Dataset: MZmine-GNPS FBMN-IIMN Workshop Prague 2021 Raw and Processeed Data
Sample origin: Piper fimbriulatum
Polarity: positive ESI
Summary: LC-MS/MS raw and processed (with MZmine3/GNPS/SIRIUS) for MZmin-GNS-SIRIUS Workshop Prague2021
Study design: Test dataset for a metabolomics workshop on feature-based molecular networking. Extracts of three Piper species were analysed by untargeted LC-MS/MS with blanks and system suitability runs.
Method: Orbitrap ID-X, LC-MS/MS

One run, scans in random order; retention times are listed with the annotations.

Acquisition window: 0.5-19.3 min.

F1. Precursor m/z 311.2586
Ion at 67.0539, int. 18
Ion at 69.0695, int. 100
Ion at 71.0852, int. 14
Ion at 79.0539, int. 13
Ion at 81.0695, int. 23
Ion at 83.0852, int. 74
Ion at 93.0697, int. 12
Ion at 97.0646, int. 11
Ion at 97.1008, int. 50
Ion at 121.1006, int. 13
The ion is C19H35O3+. Likely class: Glycerolipids. Eluted at 13.0 min.

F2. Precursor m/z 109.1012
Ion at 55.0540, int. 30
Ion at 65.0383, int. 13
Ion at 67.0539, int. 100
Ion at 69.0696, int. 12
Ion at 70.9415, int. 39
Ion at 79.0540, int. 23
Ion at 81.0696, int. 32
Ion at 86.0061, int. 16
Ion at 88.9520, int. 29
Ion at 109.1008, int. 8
The ion is C8H13+. Eluted at 13.1 min.

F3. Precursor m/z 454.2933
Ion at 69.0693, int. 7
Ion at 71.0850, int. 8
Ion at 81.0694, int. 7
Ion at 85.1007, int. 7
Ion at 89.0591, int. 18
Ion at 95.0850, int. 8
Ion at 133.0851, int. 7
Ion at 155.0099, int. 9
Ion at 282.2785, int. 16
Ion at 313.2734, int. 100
Lipid: LPE 16:0 (C21H44NO7P, [M+H]+). Eluted at 12.3 min.

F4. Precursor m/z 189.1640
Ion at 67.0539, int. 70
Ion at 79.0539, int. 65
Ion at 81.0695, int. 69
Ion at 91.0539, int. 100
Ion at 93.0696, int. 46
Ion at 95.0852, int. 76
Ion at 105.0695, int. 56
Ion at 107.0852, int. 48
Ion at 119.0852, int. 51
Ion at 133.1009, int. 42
The ion is C14H21+. Eluted at 11.9 min.

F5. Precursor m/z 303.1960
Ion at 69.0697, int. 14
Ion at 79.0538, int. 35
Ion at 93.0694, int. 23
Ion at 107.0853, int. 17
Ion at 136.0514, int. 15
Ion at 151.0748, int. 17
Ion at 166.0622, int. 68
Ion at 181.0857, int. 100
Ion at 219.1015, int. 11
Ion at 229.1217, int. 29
The ion is C19H27O3+. Eluted at 13.1 min.

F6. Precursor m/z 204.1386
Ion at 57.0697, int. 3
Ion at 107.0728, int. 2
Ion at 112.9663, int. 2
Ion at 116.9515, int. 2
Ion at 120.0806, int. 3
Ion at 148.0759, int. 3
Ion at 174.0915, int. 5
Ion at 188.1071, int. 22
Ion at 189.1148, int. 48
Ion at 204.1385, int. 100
C13H18NO+; most likely C13H17NO as [M+H]+. No structure assigned. Eluted at 11.7 min.

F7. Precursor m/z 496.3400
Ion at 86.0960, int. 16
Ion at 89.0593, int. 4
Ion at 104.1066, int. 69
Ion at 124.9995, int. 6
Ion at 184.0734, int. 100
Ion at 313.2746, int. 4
Lipid: LPC 16:0 (C24H50NO7P, [M+H]+). The spectrum gives chain length, not branching or attachment site. Eluted at 12.4 min.

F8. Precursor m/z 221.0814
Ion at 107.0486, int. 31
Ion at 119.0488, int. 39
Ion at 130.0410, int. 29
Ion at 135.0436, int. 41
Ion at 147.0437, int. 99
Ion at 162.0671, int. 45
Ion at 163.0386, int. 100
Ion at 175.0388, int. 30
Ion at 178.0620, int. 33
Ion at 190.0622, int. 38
Neutral formula C12H14O5 ([M+H-H2O]+); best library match 3,4,5-Trimethoxycinnamic acid, SMILES COc1cc(C=CC(=O)O)cc(OC)c1OC. (Phenylpropanoids and polyketides > Cinnamic acids and derivatives). Eluted at 11.9 min.

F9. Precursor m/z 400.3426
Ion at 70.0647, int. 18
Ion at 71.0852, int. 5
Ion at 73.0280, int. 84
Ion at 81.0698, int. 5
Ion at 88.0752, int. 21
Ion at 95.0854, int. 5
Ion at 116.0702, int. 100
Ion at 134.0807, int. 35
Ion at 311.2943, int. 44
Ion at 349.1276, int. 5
The ion is C23H46NO4+. Likely class: Fatty Acyls. Eluted at 13.0 min.

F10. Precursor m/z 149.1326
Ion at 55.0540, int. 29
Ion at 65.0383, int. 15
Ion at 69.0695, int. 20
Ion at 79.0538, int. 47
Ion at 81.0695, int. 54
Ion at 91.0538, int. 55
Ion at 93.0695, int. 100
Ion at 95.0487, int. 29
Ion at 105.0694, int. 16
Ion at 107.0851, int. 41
The ion is C11H17+. Eluted at 13.1 min.

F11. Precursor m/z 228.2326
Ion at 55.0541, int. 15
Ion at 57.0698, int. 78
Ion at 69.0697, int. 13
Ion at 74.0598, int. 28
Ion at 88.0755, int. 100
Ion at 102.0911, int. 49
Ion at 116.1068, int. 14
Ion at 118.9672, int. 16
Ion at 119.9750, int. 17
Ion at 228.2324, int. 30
[M+H]+ of C14H29NO: Tetradecanamide, CCCCCCCCCCCCCC(N)=O, or an isomer much like it. Likely class: Fatty Acyls. Eluted at 13.1 min.
Candidates for C14H29NO [M+H]+, with the chance of each: Tetradecanamide, CCCCCCCCCCCCCC(N)=O: 0.91; not listed: 0.09

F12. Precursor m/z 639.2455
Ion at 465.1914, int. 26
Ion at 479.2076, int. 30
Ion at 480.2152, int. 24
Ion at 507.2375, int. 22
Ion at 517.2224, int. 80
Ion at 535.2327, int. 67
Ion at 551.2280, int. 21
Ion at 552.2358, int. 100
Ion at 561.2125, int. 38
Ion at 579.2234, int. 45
C35H35N4O8+; most likely C35H34N4O8 as [M+H]+. No structure assigned. Likely class: Tetrapyrroles and derivatives. Eluted at 13.3 min.

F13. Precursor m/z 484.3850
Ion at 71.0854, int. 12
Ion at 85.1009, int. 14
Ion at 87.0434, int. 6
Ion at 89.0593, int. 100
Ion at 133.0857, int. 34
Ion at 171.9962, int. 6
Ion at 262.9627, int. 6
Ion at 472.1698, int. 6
C24H54NO8+; most likely C24H50O8 as [M+NH4]+. No structure assigned. Likely class: Organooxygen compounds. Eluted at 12.2 min.
Candidates for C24H50O8 [M+NH4]+, with the chance of each: CCCCCCCCCCOCCOCCOCCOCCOCCOCCOCCO: 0.49; CC(C)CCCCCCCOCCOCCOCCOCCOCCOCCOCCO: 0.04; not listed: 0.47

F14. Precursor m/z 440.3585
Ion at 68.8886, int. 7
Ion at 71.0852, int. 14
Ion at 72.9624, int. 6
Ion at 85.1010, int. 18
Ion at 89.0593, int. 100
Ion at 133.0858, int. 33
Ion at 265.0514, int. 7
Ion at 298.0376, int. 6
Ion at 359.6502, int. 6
C22H50NO7+; most likely C22H46O7 as [M+NH4]+. No structure assigned. Likely class: Organooxygen compounds. Eluted at 12.2 min.
Candidates for C22H46O7 [M+NH4]+, with the chance of each: CCCCCCCCCCOCCOCCOCCOCCOCCOCCO: 0.49; not listed: 0.51

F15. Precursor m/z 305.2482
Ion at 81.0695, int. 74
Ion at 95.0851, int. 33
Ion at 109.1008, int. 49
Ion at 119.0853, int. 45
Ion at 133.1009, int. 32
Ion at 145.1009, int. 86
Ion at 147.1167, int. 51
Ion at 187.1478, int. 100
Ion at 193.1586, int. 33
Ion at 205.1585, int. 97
C20H33O2+; most likely C20H32O2 as [M+H]+. No structure assigned. Eluted at 12.3 min.
Candidates for C20H32O2 [M+H]+, with the chance of each: CC1=CC(=O)CC2(C)CCC(C(C)CC(=O)CC(C)C)CC12: 0.07; CC1=CC(=O)C2(C)CCC(C(C)CC(=O)CC(C)C)C2CC1: 0.05; C=CC1(C)CCC2C(C)(CCC3C(C)(C)C(=O)CCC23C)O1: 0.03; C=C1CCC(C(C)CC(=O)CC(C)C)=CC2C1CCC2(C)O: 0.03; not listed: 0.82

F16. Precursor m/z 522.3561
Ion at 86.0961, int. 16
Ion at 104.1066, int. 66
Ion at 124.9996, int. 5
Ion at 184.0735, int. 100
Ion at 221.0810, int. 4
LPC 18:1, C26H52NO7P, [M+H]+; lysophosphatidylcholine by its class-specific fragments. Eluted at 12.7 min.

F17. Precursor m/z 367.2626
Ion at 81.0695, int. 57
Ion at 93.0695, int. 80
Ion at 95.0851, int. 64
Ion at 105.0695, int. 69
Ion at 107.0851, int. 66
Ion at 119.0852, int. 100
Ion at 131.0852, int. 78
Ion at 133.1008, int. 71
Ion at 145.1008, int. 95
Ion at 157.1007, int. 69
The ion is C25H35O2+. Likely class: Prenol lipids. Eluted at 13.1 min.
Candidates, with the chance of each: CC(C=O)=CC=CC=C(C)C=CC=C(C)C=CC1C(C)=CC(O)CC1(C)C as [M+H]+: 0.19; CC(C=O)=CC=CC=C(C)C=CC=C(C)C=CC1(O)C(C)(C)CCCC1(C)O as [M+H-H2O]+: 0.08; not listed: 0.73

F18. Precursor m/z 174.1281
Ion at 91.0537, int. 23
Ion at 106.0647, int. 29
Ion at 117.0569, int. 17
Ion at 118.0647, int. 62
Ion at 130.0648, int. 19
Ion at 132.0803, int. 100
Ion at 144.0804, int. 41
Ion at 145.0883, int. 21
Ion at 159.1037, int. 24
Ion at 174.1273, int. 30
[M+H]+, C12H15N, CC1=CC(C)(C)Nc2ccccc21, 2,2,4-Trimethyl-1,2-dihydroquinoline [level 2]. Class: Quinolines and derivatives. Eluted at 12.8 min.

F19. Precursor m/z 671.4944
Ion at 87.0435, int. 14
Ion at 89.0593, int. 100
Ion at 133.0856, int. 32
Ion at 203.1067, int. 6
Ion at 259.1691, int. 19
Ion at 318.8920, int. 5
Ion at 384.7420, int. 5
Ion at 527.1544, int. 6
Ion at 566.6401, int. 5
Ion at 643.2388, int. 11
C34H71O12+; most likely C34H70O12 as [M+H]+. No structure assigned. Likely class: Organooxygen compounds. Eluted at 13.4 min.
Candidates for C34H70O12 [M+H]+, with the chance of each: CCCCCCCCCCCCOCCOCCOCCOCCOCCOCCOCCOCCOCCOCCOCCO: 0.46; not listed: 0.54

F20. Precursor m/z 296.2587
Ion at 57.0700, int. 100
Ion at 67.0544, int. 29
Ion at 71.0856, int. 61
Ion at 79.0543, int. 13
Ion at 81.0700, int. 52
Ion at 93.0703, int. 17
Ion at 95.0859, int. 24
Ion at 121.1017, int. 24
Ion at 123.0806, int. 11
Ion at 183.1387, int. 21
The ion is C18H34NO2+. Eluted at 11.8 min.

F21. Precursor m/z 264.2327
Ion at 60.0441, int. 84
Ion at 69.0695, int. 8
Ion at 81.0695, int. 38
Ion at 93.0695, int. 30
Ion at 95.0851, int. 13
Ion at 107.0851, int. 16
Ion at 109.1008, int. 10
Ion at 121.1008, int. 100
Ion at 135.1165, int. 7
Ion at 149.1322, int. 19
The ion is C17H30NO+. Likely class: Prenol lipids. Eluted at 12.1 min.

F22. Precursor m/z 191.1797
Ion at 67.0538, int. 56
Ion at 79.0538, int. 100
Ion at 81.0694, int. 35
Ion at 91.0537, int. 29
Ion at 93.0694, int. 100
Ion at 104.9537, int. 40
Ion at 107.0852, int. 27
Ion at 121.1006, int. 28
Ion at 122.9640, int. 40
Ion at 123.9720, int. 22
The ion is C14H23+. Eluted at 12.9 min.

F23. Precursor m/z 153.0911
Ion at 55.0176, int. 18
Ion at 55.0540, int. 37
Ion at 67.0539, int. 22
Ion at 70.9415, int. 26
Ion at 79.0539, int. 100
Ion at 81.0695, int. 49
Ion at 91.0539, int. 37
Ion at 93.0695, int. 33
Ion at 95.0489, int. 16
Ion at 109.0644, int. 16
C9H13O2+; most likely C9H12O2 as [M+H]+. No structure assigned. Eluted at 13.2 min.

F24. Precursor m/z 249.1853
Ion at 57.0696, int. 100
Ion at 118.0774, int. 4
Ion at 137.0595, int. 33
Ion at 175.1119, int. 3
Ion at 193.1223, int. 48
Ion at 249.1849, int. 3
The ion is C16H25O2+. Eluted at 11.8 min.
